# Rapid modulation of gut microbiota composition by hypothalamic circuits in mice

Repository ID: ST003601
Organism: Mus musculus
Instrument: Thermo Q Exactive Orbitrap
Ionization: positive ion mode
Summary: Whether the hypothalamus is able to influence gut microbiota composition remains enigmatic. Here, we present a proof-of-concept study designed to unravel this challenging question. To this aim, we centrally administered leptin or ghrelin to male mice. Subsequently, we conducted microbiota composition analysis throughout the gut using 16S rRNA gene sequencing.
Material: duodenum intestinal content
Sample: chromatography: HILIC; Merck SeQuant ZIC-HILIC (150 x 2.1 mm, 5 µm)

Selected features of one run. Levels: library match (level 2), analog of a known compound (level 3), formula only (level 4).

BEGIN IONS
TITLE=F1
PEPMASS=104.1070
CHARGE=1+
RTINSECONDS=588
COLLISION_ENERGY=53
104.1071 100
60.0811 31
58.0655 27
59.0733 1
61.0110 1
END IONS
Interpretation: Assigned ions: 60.0811 C3H10N+, 58.0655 C3H8N+. The ion is C5H14NO+. Possibly formed in the source. Estimated probability 1.00.

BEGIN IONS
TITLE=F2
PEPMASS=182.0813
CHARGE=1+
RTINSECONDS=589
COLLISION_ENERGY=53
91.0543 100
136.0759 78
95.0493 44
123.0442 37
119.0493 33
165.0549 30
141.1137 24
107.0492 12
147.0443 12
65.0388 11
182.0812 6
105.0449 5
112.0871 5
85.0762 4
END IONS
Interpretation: Neutral losses: CH2O2 (formic acid (or H2O + CO)) to 136.0759. Characteristic ions: 136.0759 tyrosine immonium, 91.0543 benzyl/tropylium. C9H11NO3, seen as [M+H]+. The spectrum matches Tyrosine, O=C(O)C(N)Cc1ccc(O)cc1 (MSI level 2).

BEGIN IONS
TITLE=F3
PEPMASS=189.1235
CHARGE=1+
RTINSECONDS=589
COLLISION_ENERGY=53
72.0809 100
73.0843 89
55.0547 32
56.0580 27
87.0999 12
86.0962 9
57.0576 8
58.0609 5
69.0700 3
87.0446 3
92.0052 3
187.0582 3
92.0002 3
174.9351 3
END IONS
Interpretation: Fragment formulas: 86.0962 C5H12N+, 72.0809 C4H10N+, 55.0547 C4H7+. C8H17N2O3+; most likely C8H16N2O3 as [M+H]+. No structure assigned. Estimated probability 0.99.
Possible structures for C8H16N2O3 [M+H]+ (probability): Val-L-Ala, CC(NC(=O)C(N)C(C)C)C(=O)O 40%; Ala-Val, CC(N)C(=O)NC(C(=O)O)C(C)C 4%; something else 56%

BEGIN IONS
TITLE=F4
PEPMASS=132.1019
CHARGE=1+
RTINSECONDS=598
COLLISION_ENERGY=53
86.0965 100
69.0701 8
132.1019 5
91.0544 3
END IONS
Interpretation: Assigned ions: 86.0965 C5H12N+, 69.0701 C5H9+. C6H14NO2+; most likely C6H13NO2 as [M+H]+. No structure assigned. Estimated probability 0.82.
Possible structures for C6H13NO2 [M+H]+ (probability): Isoleucine, CCC(C)C(N)C(=O)O 30%; Leucine, CC(C)CC(N)C(=O)O 9%; Norleucine, CCCCC(N)C(=O)O 4%; something else 57%

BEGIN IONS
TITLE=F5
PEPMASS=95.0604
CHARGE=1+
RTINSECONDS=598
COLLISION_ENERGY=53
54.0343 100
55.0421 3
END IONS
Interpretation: The ion is C5H7N2+. Estimated probability 1.00.
